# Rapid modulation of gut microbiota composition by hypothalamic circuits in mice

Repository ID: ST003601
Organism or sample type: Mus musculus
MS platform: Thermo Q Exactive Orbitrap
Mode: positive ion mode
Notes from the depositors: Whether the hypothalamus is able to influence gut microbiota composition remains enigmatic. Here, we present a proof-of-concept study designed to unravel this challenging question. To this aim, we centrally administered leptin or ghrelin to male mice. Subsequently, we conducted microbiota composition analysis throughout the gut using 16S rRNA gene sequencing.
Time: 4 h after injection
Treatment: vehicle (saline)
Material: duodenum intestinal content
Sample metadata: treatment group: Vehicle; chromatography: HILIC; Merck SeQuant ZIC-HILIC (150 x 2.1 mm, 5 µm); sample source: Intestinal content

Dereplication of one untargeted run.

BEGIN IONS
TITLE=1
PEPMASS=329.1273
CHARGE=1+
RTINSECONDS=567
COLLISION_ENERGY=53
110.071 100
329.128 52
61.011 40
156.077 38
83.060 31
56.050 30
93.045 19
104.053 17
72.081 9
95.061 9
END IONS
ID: Likely formula C13H20N4O4S ([M+H]+, ion C13H21N4O4S+). Likely class: Carboxylic acids and derivatives. (p = 0.99).
Chance of each structure for C13H20N4O4S [M+H]+: CSCCC(NC(C)=O)C(=O)NC(Cc1cnc[nH]1)C(=O)O (in silico) 21% | other 79%
Assigned peaks: 56.050 = C3H6N+ | 61.011 = C2H5S+ | 72.081 = C4H10N+ | 83.060 = C4H7N2+ | 93.045 = C5H5N2+ | 95.061 = C5H7N2+ | 104.053 = C4H10NS+ | 110.071 = C5H8N3+ | 156.077 = C6H10N3O2+ | 329.128 = C13H21N4O4S+ precursor

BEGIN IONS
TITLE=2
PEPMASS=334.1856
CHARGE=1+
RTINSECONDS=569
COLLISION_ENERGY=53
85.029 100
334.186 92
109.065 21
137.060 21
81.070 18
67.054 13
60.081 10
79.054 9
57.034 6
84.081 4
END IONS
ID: Ion formula C15H28NO7+; adduct and structure open. Likely class: Fatty Acyls. (p = 1.00).
Assigned peaks: 57.034 = C3H5O+ | 60.081 = C3H10N+ | 67.054 = C5H7+ | 79.054 = C6H7+ | 81.070 = C6H9+ | 84.081 = C5H10N+ | 85.029 = C4H5O2+ | 109.065 = C7H9O+ | 137.060 = C8H9O2+ | 334.186 = C15H28NO7+ precursor

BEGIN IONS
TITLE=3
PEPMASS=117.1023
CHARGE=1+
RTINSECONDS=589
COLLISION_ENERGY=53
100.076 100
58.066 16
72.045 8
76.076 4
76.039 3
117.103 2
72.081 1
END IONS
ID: Likely formula C5H12N2O ([M+H]+, ion C5H13N2O+). Likely class: Carboxylic acids and derivatives. (p = 0.98).
Chance of each structure for C5H12N2O [M+H]+: N-monoacetylalkane-alpha,omega-diamine, CC(=O)NCCCN 36% | N-(3-aminopropyl)-N-methylformamide, CN(C=O)CCCN 7% | other 57%
Assigned peaks: 58.066 = C3H8N+ loss of C2H5NO | 72.045 = C3H6NO+ loss of C2H7N | 100.076 = C5H10NO+ loss of NH3 | 117.103 = C5H13N2O+ precursor

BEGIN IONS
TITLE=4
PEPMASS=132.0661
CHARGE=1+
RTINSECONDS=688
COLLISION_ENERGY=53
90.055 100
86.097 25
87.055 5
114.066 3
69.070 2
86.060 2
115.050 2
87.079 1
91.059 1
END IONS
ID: Likely formula C5H9NO3 ([M+H]+, ion C5H10NO3+). Likely class: Carboxylic acids and derivatives. (p = 0.95).
Chance of each structure for C5H9NO3 [M+H]+: N-acetylalanine, CC(=O)NC(C)C(=O)O 50% | other 50%
Assigned peaks: 90.055 = C3H8NO2+ loss of C2H2O

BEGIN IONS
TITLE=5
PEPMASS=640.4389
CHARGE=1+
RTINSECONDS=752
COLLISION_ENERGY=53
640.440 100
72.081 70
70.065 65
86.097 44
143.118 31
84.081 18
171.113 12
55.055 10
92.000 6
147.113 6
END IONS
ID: Ion formula C31H58N7O7+; adduct and structure open. (p = 1.00).
Assigned peaks: 55.055 = C4H7+ | 70.065 = C4H8N+ | 72.081 = C4H10N+ | 84.081 = C5H10N+ | 86.097 = C5H12N+ | 143.118 = C7H15N2O+ | 147.113 = C6H15N2O2+ | 171.113 = C8H15N2O2+ | 640.440 = C31H58N7O7+ precursor

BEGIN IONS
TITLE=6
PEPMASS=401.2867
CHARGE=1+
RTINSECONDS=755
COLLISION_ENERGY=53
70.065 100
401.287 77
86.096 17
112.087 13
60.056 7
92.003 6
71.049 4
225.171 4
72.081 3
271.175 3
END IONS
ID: Likely formula C18H36N6O4 ([M+H]+, ion C18H37N6O4+). Likely class: Polypeptides. (p = 0.85).
Assigned peaks: 70.065 = C4H8N+ | 71.049 = C4H7O+ | 86.096 = C5H12N+ | 112.087 = C5H10N3+ | 225.171 = C11H21N4O+ | 401.287 = C18H37N6O4+ precursor

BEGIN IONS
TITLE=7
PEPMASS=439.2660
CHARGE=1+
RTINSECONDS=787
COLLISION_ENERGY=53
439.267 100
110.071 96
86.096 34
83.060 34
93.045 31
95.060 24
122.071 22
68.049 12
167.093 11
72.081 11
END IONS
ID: Likely formula C20H34N6O5 ([M+H]+, ion C20H35N6O5+). Likely class: Polypeptides. (p = 0.94).
Assigned peaks: 68.049 = C4H6N+ | 72.081 = C4H10N+ | 83.060 = C4H7N2+ | 86.096 = C5H12N+ | 93.045 = C5H5N2+ | 95.060 = C5H7N2+ | 110.071 = C5H8N3+ | 122.071 = C6H8N3+ | 167.093 = C7H11N4O+ | 439.267 = C20H35N6O5+ precursor

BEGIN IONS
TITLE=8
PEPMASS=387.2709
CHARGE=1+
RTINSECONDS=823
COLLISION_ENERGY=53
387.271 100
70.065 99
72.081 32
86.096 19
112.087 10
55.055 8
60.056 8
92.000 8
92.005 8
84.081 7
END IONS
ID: Likely formula C17H34N6O4 ([M+H]+, ion C17H35N6O4+). Likely class: Polypeptides. (p = 0.92).
Assigned peaks: 55.055 = C4H7+ | 70.065 = C4H8N+ | 72.081 = C4H10N+ | 84.081 = C5H10N+ | 86.096 = C5H12N+ | 112.087 = C5H10N3+ | 387.271 = C17H35N6O4+ precursor

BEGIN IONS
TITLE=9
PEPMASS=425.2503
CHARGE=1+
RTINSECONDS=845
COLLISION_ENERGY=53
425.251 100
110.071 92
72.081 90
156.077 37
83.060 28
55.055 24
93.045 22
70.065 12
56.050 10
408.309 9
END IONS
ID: Likely formula C19H32N6O5 ([M+H]+, ion C19H33N6O5+). Likely class: Polypeptides. (p = 0.91).
Chance of each structure for C19H32N6O5 [M+H]+: CC(NC(=O)C(N)C(C)C)C(=O)NC(C(=O)NC(Cc1cnc[nH]1)C(=O)O)C(C)C (in silico) 11% | CC(N)C(=O)NC(C(=O)NC(C(=O)NC(Cc1cnc[nH]1)C(=O)O)C(C)C)C(C)C (in silico) 5% | other 84%
Assigned peaks: 55.055 = C4H7+ | 56.050 = C3H6N+ | 70.065 = C4H8N+ | 72.081 = C4H10N+ | 83.060 = C4H7N2+ | 93.045 = C5H5N2+ | 110.071 = C5H8N3+ | 156.077 = C6H10N3O2+ | 425.251 = C19H33N6O5+ precursor

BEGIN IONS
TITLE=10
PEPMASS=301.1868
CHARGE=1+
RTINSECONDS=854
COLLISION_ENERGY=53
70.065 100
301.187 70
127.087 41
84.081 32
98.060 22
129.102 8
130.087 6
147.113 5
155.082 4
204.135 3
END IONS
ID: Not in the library, but it fragments like alanylprolyllysine (CC(N)C(=O)N1CCCC1C(=O)NC(CCCCN)C(=O)O) offset by -14.0157 = -CH2. So [M+H]+ of C13H24N4O4. The scaffold is a hypothesis.
Assigned peaks: 70.065 = C4H8N+ | 84.081 = C5H10N+ | 98.060 = C5H8NO+ | 127.087 = C6H11N2O+ | 129.102 = C6H13N2O+ | 130.087 = C6H12NO2+ | 147.113 = C6H15N2O2+ | 155.082 = C7H11N2O2+ | 301.187 = C13H25N4O4+ precursor

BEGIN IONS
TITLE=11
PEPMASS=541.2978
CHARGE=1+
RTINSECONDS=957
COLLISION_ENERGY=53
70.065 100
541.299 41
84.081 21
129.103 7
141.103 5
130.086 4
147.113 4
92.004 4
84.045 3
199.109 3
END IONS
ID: Ion formula C24H41N6O8+; adduct and structure open. Likely class: Polypeptides. (p = 1.00).
Assigned peaks: 70.065 = C4H8N+ | 84.081 = C5H10N+ | 129.103 = C6H13N2O+ | 130.086 = C6H12NO2+ | 141.103 = C7H13N2O+ | 147.113 = C6H15N2O2+ | 541.299 = C24H41N6O8+ precursor

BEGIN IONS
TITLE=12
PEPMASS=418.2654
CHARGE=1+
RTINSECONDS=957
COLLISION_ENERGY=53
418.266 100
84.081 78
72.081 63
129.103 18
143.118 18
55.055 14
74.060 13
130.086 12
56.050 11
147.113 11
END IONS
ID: Likely formula C18H35N5O6 ([M+H]+, ion C18H36N5O6+). Likely class: Polypeptides. (p = 0.91).
Chance of each structure for C18H35N5O6 [M+H]+: CC(NC(=O)C(N)C(C)C)C(=O)NC(C(=O)NC(CCCCN)C(=O)O)C(C)O (in silico) 7% | CC(N)C(=O)NC(C(=O)NC(C(=O)NC(CCCCN)C(=O)O)C(C)O)C(C)C (in silico) 3% | other 90%
Assigned peaks: 55.055 = C4H7+ | 56.050 = C3H6N+ | 72.081 = C4H10N+ | 74.060 = C3H8NO+ | 84.081 = C5H10N+ | 129.103 = C6H13N2O+ | 130.086 = C6H12NO2+ | 143.118 = C7H15N2O+ | 147.113 = C6H15N2O2+ | 418.266 = C18H36N5O6+ precursor
